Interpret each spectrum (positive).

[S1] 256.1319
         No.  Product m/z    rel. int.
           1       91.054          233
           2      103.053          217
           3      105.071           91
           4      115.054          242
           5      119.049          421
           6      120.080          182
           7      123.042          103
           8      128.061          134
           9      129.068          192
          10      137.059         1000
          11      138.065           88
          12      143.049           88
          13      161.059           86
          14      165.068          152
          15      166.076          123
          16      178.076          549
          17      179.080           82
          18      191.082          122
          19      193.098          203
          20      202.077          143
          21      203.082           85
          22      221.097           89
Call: SKF-38, Oc1cc2c(cc1O)C(c1ccccc1)CNCC2 or a close isomer (C16H17NO2, [M+H]+). Estimated probability 1.00. RT 3.0 min.
Annotated peaks: 91.054: C7H7+ | 103.053: C8H7+ | 105.071: C8H9+ | 115.054: C9H7+ | 119.049: C8H7O+ | 120.080: C8H10N+ | 123.042: C7H7O2+ | 129.068: C10H9+ | 137.059: C8H9O2+ | 143.049: C10H7O+ | 161.059: C10H9O2+ | 165.068: C13H9+ | 221.097: C16H13O+
Structure candidates for C16H17NO2 [M+H]+, most likely first: SKF-38, Oc1cc2c(cc1O)C(c1ccccc1)CNCC2 (0.32) | something else (0.68)

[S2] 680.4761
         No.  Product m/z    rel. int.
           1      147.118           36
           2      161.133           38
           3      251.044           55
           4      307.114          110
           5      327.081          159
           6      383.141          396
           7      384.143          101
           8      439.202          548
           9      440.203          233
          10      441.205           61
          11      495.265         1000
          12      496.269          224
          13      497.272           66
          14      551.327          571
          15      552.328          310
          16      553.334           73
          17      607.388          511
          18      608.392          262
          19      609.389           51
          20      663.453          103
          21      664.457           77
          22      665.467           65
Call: Composition C42H67NO4P+; not identified further. Estimated probability 0.94. RT 8.4 min.
Annotated peaks: 251.044: C12H12O4P+ | 307.114: C23H15O+ | 383.141: C22H24O4P+ | 439.202: C26H32O4P+ | 495.265: C30H40O4P+ | 551.327: C34H48O4P+ | 552.328: C33H47NO4P+ | 607.388: C38H56O4P+ | 608.392: C37H55NO4P+ | 663.453: C42H64O4P+

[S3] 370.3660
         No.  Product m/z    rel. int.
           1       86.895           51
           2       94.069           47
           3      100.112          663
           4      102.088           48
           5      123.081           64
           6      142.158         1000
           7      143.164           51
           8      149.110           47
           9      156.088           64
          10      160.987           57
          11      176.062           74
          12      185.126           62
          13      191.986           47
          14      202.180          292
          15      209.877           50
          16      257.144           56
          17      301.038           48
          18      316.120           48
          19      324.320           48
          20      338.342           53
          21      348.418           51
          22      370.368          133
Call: C23H48NO2+; most likely C23H47NO2 as [M+H]+. No structure assigned. Estimated probability 0.93. RT 6.0 min.
Annotated peaks: 100.112: C6H14N+ | 123.081: C8H11O+ | 142.158: C9H20N+ | 202.180: C11H24NO2+ | 338.342: C22H44NO+ | 370.368: C23H48NO2+ (precursor)
Structure candidates for C23H47NO2 [M+H]+, most likely first: CCCCCCCCCCCCOC(=O)CCN(CCCC)CCCC (in silico) (0.15) | something else (0.85)

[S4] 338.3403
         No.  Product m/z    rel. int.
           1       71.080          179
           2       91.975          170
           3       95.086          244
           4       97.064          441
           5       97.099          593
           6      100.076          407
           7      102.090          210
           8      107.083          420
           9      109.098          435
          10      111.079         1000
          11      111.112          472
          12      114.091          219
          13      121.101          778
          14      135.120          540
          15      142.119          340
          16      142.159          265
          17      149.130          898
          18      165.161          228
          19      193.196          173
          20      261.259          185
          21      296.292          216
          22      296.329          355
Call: Composition C22H44NO+; not identified further. Estimated probability 0.91. RT 8.2 min.
Annotated peaks: 95.086: C7H11+ | 97.064: C6H9O+ | 100.076: C5H10NO+ | 102.090: C5H12NO+ | 111.079: C7H11O+ | 114.091: C6H12NO+ | 121.101: C9H13+ | 142.159: C9H20N+ | 149.130: C11H17+ | 193.196: C14H25+ | 261.259: C19H33+ | 296.292: C19H38NO+ | 296.329: C20H42N+

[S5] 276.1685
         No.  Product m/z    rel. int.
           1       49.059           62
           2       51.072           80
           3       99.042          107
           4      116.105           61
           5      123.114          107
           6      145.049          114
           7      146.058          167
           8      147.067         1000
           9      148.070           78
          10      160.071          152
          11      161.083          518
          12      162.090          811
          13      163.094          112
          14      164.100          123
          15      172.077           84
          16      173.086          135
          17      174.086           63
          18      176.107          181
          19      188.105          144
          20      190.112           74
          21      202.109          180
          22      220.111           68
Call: C15H22N3O2+; most likely C15H21N3O2 as [M+H]+. No structure assigned. Class: Indoles and derivatives. Estimated probability 0.96. RT 3.1 min.
Annotated peaks: 116.105: C6H14NO+ | 146.058: C9H8NO+ | 162.090: C10H12NO+ | 172.077: C11H10NO+ | 176.107: C11H14NO+ | 188.105: C12H14NO+
Structure candidates for C15H21N3O2 [M+H]+, most likely first: Physostigmine, CNC(=O)Oc1ccc2c(c1)C1(C)CCN(C)C1N2C (0.13) | something else (0.87)

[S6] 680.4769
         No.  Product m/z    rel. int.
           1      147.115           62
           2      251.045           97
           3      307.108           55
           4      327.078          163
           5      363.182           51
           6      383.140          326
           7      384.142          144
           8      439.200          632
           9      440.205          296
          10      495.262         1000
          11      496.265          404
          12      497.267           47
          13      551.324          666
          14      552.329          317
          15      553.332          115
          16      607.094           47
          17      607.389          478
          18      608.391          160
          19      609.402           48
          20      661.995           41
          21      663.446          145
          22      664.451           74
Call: Composition C42H67NO4P+; not identified further. Estimated probability 0.94. RT 8.1 min.
Annotated peaks: 147.115: C11H15+ | 383.140: C22H24O4P+ | 439.200: C26H32O4P+ | 495.262: C30H40O4P+ | 551.324: C34H48O4P+ | 607.389: C38H56O4P+ | 609.402: C38H58O4P+ | 663.446: C42H64O4P+ | 664.451: C41H63NO4P+

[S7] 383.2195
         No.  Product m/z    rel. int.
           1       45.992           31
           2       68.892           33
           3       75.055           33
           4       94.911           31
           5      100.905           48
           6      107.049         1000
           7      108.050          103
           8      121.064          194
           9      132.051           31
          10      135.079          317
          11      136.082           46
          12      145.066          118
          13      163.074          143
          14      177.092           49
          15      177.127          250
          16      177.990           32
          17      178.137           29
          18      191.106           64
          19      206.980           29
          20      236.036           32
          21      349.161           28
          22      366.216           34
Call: C24H30O4, seen as [M+H]+; assigned to Hexestrol dipropionate, CCC(=O)Oc1ccc(C(CC)C(CC)c2ccc(OC(=O)CC)cc2)cc1. Estimated probability 1.00. RT 6.7 min.
Annotated peaks: 107.049: C7H7O+ | 121.064: C8H9O+ | 135.079: C9H11O+ | 145.066: C10H9O+ | 163.074: C10H11O2+ | 177.092: C11H13O2+ | 177.127: C12H17O+ | 191.106: C12H15O2+
Structure candidates for C24H30O4 [M+H]+, most likely first: Hexestrol dipropionate, CCC(=O)Oc1ccc(C(CC)C(CC)c2ccc(OC(=O)CC)cc2)cc1 (1.00) | something else (0.00)

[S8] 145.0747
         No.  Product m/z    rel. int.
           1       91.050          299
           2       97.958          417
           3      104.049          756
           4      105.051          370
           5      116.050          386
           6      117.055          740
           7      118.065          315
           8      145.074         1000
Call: Composition C9H9N2+; not identified further. Estimated probability 0.92. RT 1.6 min.
Annotated peaks: 104.049: C7H6N+ | 116.050: C8H6N+ | 118.065: C8H8N+ | 145.074: C9H9N2+ (precursor)

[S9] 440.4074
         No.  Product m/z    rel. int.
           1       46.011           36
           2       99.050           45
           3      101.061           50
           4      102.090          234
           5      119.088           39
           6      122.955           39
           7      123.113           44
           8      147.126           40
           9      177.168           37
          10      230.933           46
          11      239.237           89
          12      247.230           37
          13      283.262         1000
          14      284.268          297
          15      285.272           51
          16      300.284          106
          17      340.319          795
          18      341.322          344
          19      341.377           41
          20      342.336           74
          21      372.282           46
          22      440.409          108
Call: C27H54NO3+; most likely C27H53NO3 as [M+H]+. No structure assigned. Class: Fatty Acyls. Estimated probability 0.93. RT 6.0 min.
Annotated peaks: 101.061: C5H9O2+ | 102.090: C5H12NO+ | 239.237: C16H31O+ | 283.262: C18H35O2+ | 340.319: C21H42NO2+ | 341.377: C23H49O+ | 342.336: C21H44NO2+ | 440.409: C27H54NO3+ (precursor)
Structure candidates for C27H53NO3 [M+H]+, most likely first: CCCCCCCCCCCCCCCC(=O)OCCN1C(C)(C)CC(O)CC1(C)C (in silico) (0.21) | something else (0.79)

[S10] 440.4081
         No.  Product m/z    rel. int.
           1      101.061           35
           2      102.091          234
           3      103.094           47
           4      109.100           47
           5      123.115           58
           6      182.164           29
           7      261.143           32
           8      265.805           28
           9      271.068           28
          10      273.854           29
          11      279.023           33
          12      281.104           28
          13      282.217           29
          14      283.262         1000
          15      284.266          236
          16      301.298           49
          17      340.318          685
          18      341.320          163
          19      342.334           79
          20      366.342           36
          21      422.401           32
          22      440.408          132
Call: C27H54NO3+; most likely C27H53NO3 as [M+H]+. No structure assigned. Estimated probability 0.92. RT 6.0 min.
Annotated peaks: 102.091: C5H12NO+ | 109.100: C8H13+ | 123.115: C9H15+ | 283.262: C18H35O2+ | 340.318: C21H42NO2+ | 342.334: C21H44NO2+ | 440.408: C27H54NO3+ (precursor)
Structure candidates for C27H53NO3 [M+H]+, most likely first: CCCCCCCCCCCCCCCC(=O)OCCN1C(C)(C)CC(O)CC1(C)C (in silico) (0.21) | something else (0.79)

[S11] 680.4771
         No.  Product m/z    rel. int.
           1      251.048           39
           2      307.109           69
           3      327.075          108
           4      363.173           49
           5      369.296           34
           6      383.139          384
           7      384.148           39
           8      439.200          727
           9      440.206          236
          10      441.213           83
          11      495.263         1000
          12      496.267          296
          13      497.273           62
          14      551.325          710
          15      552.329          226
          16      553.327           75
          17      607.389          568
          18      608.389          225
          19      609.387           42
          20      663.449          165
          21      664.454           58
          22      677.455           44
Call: Composition C42H67NO4P+; not identified further. Estimated probability 0.94. RT 8.4 min.
Annotated peaks: 327.075: C18H16O4P+ | 383.139: C22H24O4P+ | 439.200: C26H32O4P+ | 441.213: C26H34O4P+ | 495.263: C30H40O4P+ | 551.325: C34H48O4P+ | 607.389: C38H56O4P+ | 608.389: C37H55NO4P+ | 663.449: C42H64O4P+

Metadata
Acquired on: maXis
Study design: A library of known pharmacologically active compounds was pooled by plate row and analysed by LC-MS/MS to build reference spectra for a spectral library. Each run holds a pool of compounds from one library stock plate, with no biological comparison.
Run type: standard
Dose: 10 µM
Extract: methanol
Title: NIH Pharmacologically Active Library
Accession: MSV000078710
